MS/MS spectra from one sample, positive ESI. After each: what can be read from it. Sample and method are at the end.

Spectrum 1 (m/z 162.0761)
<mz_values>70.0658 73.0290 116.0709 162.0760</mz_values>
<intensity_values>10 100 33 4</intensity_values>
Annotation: The ion is C6H12NO4+. RT = 710 s.
Annotated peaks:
- 70.0658 = C4H8N+ (loss of C2H4O4)
- 73.0290 = C3H5O2+ (loss of C3H7NO2)
- 116.0709 = C5H10NO2+ (loss of CH2O2)
- 162.0760 = C6H12NO4+ precursor

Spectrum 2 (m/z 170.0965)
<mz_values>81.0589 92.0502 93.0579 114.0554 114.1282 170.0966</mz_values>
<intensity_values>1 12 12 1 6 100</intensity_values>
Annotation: The ion is C12H12N+. RT = 715 s.
Annotated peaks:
- 92.0502 = C6H6N+ (loss of C6H6)
- 93.0579 = C6H7N+•
- 170.0966 = C12H12N+ precursor

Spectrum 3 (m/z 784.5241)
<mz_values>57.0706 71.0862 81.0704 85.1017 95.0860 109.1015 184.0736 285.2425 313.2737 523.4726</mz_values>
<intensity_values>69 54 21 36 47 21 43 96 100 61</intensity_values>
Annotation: sulfoquinovosyldiacylglycerol; SQDG 14:0_16:0; C39H74O12S; [M+NH4]+. RT = 709 s.
Annotated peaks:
- 57.0706 = C4H9+
- 71.0862 = C5H11+
- 81.0704 = C6H9+
- 85.1017 = C6H13+
- 95.0860 = C7H11+
- 109.1015 = C8H13+
- 285.2425 = C17H33O3+
- 523.4726 = C33H63O4+

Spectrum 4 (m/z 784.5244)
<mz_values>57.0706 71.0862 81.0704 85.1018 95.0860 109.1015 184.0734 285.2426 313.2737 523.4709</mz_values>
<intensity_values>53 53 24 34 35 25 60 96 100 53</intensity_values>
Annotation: sulfoquinovosyldiacylglycerol; SQDG 14:0_16:0; C39H74O12S; [M+NH4]+. RT = 703 s.
Annotated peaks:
- 57.0706 = C4H9+
- 71.0862 = C5H11+
- 81.0704 = C6H9+
- 85.1018 = C6H13+
- 95.0860 = C7H11+
- 109.1015 = C8H13+
- 285.2426 = C17H33O3+

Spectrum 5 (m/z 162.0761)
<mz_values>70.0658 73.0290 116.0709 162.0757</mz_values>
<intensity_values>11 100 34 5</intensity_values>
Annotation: The ion is C6H12NO4+. RT = 716 s.
Annotated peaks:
- 70.0658 = C4H8N+ (loss of C2H4O4)
- 73.0290 = C3H5O2+ (loss of C3H7NO2)
- 116.0709 = C5H10NO2+ (loss of CH2O2)
- 162.0757 = C6H12NO4+ precursor

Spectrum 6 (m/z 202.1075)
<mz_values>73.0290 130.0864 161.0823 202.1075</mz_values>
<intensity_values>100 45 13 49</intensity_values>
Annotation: The ion is C9H16NO4+. Likely class: Carboxylic acids and derivatives. RT = 711 s.
Annotated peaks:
- 73.0290 = C3H5O2+
- 130.0864 = C6H12NO2+ (loss of C3H4O2)
- 161.0823 = C7H13O4+ (loss of C2H3N)
- 202.1075 = C9H16NO4+ precursor

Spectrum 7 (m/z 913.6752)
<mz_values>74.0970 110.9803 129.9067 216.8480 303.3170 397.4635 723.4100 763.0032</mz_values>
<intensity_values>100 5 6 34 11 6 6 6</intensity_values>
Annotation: Unassigned. RT = 714 s

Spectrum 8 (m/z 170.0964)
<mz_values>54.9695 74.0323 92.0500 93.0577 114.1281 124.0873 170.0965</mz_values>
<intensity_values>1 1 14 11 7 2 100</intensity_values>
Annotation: The ion is C12H12N+. Likely class: Benzene and substituted derivatives. RT = 702 s.
Annotated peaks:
- 92.0500 = C6H6N+ (loss of C6H6)
- 93.0577 = C6H7N+•
- 170.0965 = C12H12N+ precursor

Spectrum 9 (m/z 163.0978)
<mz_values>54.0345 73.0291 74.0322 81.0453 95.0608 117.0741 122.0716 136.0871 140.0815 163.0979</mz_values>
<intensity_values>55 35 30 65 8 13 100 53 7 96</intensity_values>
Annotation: The ion is C8H11N4+. RT = 720 s.
Annotated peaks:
- 54.0345 = C3H4N+
- 81.0453 = C4H5N2+ (loss of C4H6N2)
- 95.0608 = C5H7N2+ (loss of C3H4N2)
- 122.0716 = C6H8N3+ (loss of C2H3N)
- 136.0871 = C7H10N3+ (loss of HCN)
- 163.0979 = C8H11N4+ precursor

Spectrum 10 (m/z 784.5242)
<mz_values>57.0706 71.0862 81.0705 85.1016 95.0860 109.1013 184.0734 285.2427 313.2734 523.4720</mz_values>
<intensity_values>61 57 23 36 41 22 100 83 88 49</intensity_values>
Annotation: Level 4: C39H78NO12S+. RT = 697 s.
Annotated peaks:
- 57.0706 = C4H9+
- 71.0862 = C5H11+
- 81.0705 = C6H9+
- 85.1016 = C6H13+
- 95.0860 = C7H11+
- 109.1013 = C8H13+
- 184.0734 = C9H12O4+•
- 285.2427 = C17H33O3+

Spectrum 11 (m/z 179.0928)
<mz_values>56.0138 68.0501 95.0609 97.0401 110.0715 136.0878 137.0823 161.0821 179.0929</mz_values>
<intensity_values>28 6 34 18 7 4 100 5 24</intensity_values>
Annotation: The ion is C8H11N4O+. RT = 695 s.
Annotated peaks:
- 56.0138 = C2H2NO+
- 68.0501 = C4H6N+
- 95.0609 = C5H7N2+ (loss of C3H4N2O)
- 97.0401 = C4H5N2O+ (loss of C4H6N2)
- 110.0715 = C5H8N3+ (loss of C3H3NO)
- 136.0878 = C7H10N3+ (loss of HNCO)
- 137.0823 = C6H9N4+ (loss of C2H2O)
- 161.0821 = C8H9N4+ (loss of H2O)
- 179.0929 = C8H11N4O+ precursor

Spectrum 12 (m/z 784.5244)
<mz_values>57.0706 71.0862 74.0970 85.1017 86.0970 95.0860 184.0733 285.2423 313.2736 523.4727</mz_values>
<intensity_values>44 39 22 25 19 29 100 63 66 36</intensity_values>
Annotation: Precursor ion composition C39H78NO12S+; no structure assigned. RT = 675 s.
Annotated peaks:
- 57.0706 = C4H9+
- 71.0862 = C5H11+
- 74.0970 = C4H12N+
- 85.1017 = C6H13+
- 86.0970 = C5H12N+
- 95.0860 = C7H11+
- 184.0733 = C9H12O4+•
- 523.4727 = C33H63O4+

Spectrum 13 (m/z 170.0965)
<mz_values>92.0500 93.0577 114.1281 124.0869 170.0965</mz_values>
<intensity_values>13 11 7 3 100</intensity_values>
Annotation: The ion is C12H12N+. Likely class: Benzene and substituted derivatives. RT = 696 s.
Annotated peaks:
- 92.0500 = C6H6N+ (loss of C6H6)
- 93.0577 = C6H7N+•
- 170.0965 = C12H12N+ precursor

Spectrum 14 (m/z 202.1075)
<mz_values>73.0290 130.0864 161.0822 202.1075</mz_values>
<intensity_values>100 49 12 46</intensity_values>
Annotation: The ion is C9H16NO4+. Likely class: Carboxylic acids and derivatives. RT = 705 s.
Annotated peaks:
- 73.0290 = C3H5O2+
- 130.0864 = C6H12NO2+ (loss of C3H4O2)
- 161.0822 = C7H13O4+ (loss of C2H3N)
- 202.1075 = C9H16NO4+ precursor

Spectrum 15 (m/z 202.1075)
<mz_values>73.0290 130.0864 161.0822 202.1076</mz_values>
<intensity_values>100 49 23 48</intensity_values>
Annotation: The ion is C9H16NO4+. Likely class: Carboxylic acids and derivatives. RT = 700 s.
Annotated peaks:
- 73.0290 = C3H5O2+
- 130.0864 = C6H12NO2+ (loss of C3H4O2)
- 161.0822 = C7H13O4+ (loss of C2H3N)
- 202.1076 = C9H16NO4+ precursor

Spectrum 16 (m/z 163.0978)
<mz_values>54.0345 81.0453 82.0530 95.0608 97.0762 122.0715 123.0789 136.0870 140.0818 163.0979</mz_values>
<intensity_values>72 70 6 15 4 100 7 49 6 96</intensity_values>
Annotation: The ion is C8H11N4+. RT = 673 s.
Annotated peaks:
- 54.0345 = C3H4N+
- 81.0453 = C4H5N2+ (loss of C4H6N2)
- 95.0608 = C5H7N2+ (loss of C3H4N2)
- 97.0762 = C5H9N2+ (loss of C3H2N2)
- 122.0715 = C6H8N3+ (loss of C2H3N)
- 136.0870 = C7H10N3+ (loss of HCN)
- 163.0979 = C8H11N4+ precursor

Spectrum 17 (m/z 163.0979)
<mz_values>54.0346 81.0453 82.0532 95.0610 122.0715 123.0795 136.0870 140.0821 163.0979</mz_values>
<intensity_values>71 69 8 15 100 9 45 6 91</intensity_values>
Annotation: The ion is C8H11N4+. RT = 683 s.
Annotated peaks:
- 54.0346 = C3H4N+
- 81.0453 = C4H5N2+ (loss of C4H6N2)
- 95.0610 = C5H7N2+ (loss of C3H4N2)
- 122.0715 = C6H8N3+ (loss of C2H3N)
- 136.0870 = C7H10N3+ (loss of HCN)
- 163.0979 = C8H11N4+ precursor

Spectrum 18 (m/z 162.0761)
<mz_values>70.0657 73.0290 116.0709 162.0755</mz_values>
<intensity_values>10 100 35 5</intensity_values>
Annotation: The ion is C6H12NO4+. RT = 705 s.
Annotated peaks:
- 70.0657 = C4H8N+ (loss of C2H4O4)
- 73.0290 = C3H5O2+ (loss of C3H7NO2)
- 116.0709 = C5H10NO2+ (loss of CH2O2)
- 162.0755 = C6H12NO4+ precursor

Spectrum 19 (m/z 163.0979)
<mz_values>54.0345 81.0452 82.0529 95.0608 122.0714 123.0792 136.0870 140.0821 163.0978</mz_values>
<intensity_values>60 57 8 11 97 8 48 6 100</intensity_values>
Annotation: The ion is C8H11N4+. RT = 688 s.
Annotated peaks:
- 54.0345 = C3H4N+
- 81.0452 = C4H5N2+ (loss of C4H6N2)
- 95.0608 = C5H7N2+ (loss of C3H4N2)
- 122.0714 = C6H8N3+ (loss of C2H3N)
- 136.0870 = C7H10N3+ (loss of HCN)
- 163.0978 = C8H11N4+ precursor

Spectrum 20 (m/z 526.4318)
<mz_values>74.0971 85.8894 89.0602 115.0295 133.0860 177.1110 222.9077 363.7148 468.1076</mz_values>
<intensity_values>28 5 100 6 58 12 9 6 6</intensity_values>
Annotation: The ion is C27H60NO8+. Likely class: Organooxygen compounds. RT = 672 s

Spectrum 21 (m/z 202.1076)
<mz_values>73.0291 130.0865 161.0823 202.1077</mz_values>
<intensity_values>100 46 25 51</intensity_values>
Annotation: The ion is C9H16NO4+. Likely class: Carboxylic acids and derivatives. RT = 682 s.
Annotated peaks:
- 73.0291 = C3H5O2+
- 130.0865 = C6H12NO2+ (loss of C3H4O2)
- 161.0823 = C7H13O4+ (loss of C2H3N)
- 202.1077 = C9H16NO4+ precursor

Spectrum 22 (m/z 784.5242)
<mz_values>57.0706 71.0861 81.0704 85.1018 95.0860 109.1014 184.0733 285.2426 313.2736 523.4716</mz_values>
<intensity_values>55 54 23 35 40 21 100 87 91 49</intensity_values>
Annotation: Formula only (level 4): ion C39H78NO12S+; adduct uncertain. RT = 692 s.
Annotated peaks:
- 57.0706 = C4H9+
- 71.0861 = C5H11+
- 81.0704 = C6H9+
- 85.1018 = C6H13+
- 95.0860 = C7H11+
- 109.1014 = C8H13+
- 184.0733 = C9H12O4+•
- 285.2426 = C17H33O3+

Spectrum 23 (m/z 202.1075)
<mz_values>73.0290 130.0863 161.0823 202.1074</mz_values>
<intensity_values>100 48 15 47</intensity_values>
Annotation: The ion is C9H16NO4+. Likely class: Carboxylic acids and derivatives. RT = 677 s.
Annotated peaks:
- 73.0290 = C3H5O2+
- 130.0863 = C6H12NO2+ (loss of C3H4O2)
- 161.0823 = C7H13O4+ (loss of C2H3N)
- 202.1074 = C9H16NO4+ precursor

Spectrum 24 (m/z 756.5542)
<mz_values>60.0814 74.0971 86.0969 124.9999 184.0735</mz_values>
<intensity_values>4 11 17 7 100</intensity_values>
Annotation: phosphatidylcholine; PC 34:3; C42H78NO8P; [M+H]+. RT = 692 s.
Annotated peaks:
- 60.0814 = C3H10N+
- 74.0971 = C4H12N+
- 86.0969 = C5H12N+
- 124.9999 = C2H6O4P+
- 184.0735 = C5H15NO4P+

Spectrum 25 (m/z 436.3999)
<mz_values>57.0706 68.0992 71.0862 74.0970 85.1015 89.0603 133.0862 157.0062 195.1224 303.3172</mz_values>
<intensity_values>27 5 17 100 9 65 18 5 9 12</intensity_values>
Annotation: The ion is C24H54NO5+. Likely class: Organooxygen compounds. RT = 683 s.
Annotated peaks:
- 57.0706 = C4H9+
- 71.0862 = C5H11+
- 85.1015 = C6H13+
- 195.1224 = C8H19O5+

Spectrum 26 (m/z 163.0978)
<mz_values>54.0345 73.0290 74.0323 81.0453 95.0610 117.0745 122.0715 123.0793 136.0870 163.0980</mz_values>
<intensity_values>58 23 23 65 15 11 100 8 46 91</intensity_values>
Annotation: The ion is C8H11N4+. RT = 707 s.
Annotated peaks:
- 54.0345 = C3H4N+
- 81.0453 = C4H5N2+ (loss of C4H6N2)
- 95.0610 = C5H7N2+ (loss of C3H4N2)
- 122.0715 = C6H8N3+ (loss of C2H3N)
- 136.0870 = C7H10N3+ (loss of HCN)
- 163.0980 = C8H11N4+ precursor

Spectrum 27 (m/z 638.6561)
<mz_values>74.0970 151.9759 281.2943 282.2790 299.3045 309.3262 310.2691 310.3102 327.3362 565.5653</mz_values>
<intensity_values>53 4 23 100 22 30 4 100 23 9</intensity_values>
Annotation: No annotation. RT = 675 s

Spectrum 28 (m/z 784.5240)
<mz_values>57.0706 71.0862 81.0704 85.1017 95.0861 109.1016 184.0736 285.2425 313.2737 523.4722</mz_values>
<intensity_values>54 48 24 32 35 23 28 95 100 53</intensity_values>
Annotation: [M+NH4]+ of SQDG 14:0_16:0, C39H74O12S (rule-based lipid annotation). Branching and the place of the chain on the backbone are not determined. RT = 720 s.
Annotated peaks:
- 57.0706 = C4H9+
- 71.0862 = C5H11+
- 81.0704 = C6H9+
- 85.1017 = C6H13+
- 95.0861 = C7H11+
- 109.1016 = C8H13+
- 285.2425 = C17H33O3+
- 523.4722 = C33H63O4+

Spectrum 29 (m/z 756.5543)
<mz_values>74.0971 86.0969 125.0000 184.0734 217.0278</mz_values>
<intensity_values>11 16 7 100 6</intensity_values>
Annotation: Level 3: PC 34:3 | C42H78NO8P | [M+H]+. RT = 677 s.
Annotated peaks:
- 74.0971 = C4H12N+
- 86.0969 = C5H12N+
- 125.0000 = C2H6O4P+
- 184.0734 = C5H15NO4P+

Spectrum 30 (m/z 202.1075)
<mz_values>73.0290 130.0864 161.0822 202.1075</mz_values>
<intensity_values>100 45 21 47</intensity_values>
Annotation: The ion is C9H16NO4+. Likely class: Carboxylic acids and derivatives. RT = 694 s.
Annotated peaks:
- 73.0290 = C3H5O2+
- 130.0864 = C6H12NO2+ (loss of C3H4O2)
- 161.0822 = C7H13O4+ (loss of C2H3N)
- 202.1075 = C9H16NO4+ precursor

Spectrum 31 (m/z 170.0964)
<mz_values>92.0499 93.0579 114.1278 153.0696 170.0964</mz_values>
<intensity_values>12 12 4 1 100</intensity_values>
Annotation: The ion is C12H12N+. RT = 721 s.
Annotated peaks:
- 92.0499 = C6H6N+ (loss of C6H6)
- 93.0579 = C6H7N+•
- 153.0696 = C12H9+ (loss of NH3)
- 170.0964 = C12H12N+ precursor

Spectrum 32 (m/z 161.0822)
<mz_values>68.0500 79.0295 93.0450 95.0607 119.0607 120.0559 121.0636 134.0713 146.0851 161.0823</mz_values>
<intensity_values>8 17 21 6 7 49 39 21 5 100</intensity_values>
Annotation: The ion is C8H9N4+. RT = 677 s.
Annotated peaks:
- 68.0500 = C4H6N+ (loss of C4H3N3)
- 79.0295 = C4H3N2+ (loss of C4H6N2)
- 93.0450 = C5H5N2+ (loss of C3H4N2)
- 95.0607 = C5H7N2+ (loss of C3H2N2)
- 119.0607 = C7H7N2+ (loss of CH2N2)
- 120.0559 = C6H6N3+ (loss of C2H3N)
- 121.0636 = C6H7N3+•
- 134.0713 = C7H8N3+ (loss of HCN)
- 161.0823 = C8H9N4+ precursor

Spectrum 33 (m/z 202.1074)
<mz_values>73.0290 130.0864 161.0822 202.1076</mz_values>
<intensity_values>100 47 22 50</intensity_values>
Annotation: The ion is C9H16NO4+. RT = 716 s.
Annotated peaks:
- 73.0290 = C3H5O2+
- 130.0864 = C6H12NO2+ (loss of C3H4O2)
- 161.0822 = C7H13O4+ (loss of C2H3N)
- 202.1076 = C9H16NO4+ precursor

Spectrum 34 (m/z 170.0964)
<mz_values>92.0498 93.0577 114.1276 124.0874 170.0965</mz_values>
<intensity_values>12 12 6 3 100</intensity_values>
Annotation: The ion is C12H12N+. Likely class: Benzene and substituted derivatives. RT = 709 s.
Annotated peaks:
- 92.0498 = C6H6N+ (loss of C6H6)
- 93.0577 = C6H7N+•
- 170.0965 = C12H12N+ precursor

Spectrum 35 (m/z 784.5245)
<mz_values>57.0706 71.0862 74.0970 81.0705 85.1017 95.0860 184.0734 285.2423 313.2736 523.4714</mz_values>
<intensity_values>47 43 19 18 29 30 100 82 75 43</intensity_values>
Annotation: Precursor ion composition C39H78NO12S+; no structure assigned. RT = 680 s.
Annotated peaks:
- 57.0706 = C4H9+
- 71.0862 = C5H11+
- 74.0970 = C4H12N+
- 81.0705 = C6H9+
- 85.1017 = C6H13+
- 95.0860 = C7H11+
- 184.0734 = C9H12O4+•

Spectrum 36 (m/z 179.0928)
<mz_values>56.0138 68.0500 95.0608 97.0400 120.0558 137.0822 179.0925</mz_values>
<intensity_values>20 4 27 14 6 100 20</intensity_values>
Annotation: Tentative composition C8H11N4O+. RT = 688 s.
Annotated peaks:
- 56.0138 = C2H2NO+
- 68.0500 = C4H6N+
- 95.0608 = C5H7N2+ (loss of C3H4N2O)
- 97.0400 = C4H5N2O+ (loss of C4H6N2)
- 120.0558 = C6H6N3+ (loss of C2H5NO)
- 137.0822 = C6H9N4+ (loss of C2H2O)
- 179.0925 = C8H11N4O+ precursor

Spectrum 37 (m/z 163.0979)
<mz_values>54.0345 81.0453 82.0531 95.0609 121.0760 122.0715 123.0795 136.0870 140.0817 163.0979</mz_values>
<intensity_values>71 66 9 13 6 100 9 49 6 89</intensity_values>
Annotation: The ion is C8H11N4+. RT = 695 s.
Annotated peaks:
- 54.0345 = C3H4N+
- 81.0453 = C4H5N2+ (loss of C4H6N2)
- 95.0609 = C5H7N2+ (loss of C3H4N2)
- 121.0760 = C7H9N2+ (loss of CH2N2)
- 122.0715 = C6H8N3+ (loss of C2H3N)
- 136.0870 = C7H10N3+ (loss of HCN)
- 163.0979 = C8H11N4+ precursor

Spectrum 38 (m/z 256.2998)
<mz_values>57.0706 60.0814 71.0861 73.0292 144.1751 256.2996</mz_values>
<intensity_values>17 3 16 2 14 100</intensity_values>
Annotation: The ion is C17H38N+. RT = 708 s.
Annotated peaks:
- 57.0706 = C4H9+
- 60.0814 = C3H10N+
- 71.0861 = C5H11+
- 144.1751 = C9H22N+
- 256.2996 = C17H38N+ precursor

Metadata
Acquired on: Q Exactive HF
This injection: run type: blank
Title: Non-targeted Metabolomics from Kelp Forest Dissolved Organic Matter
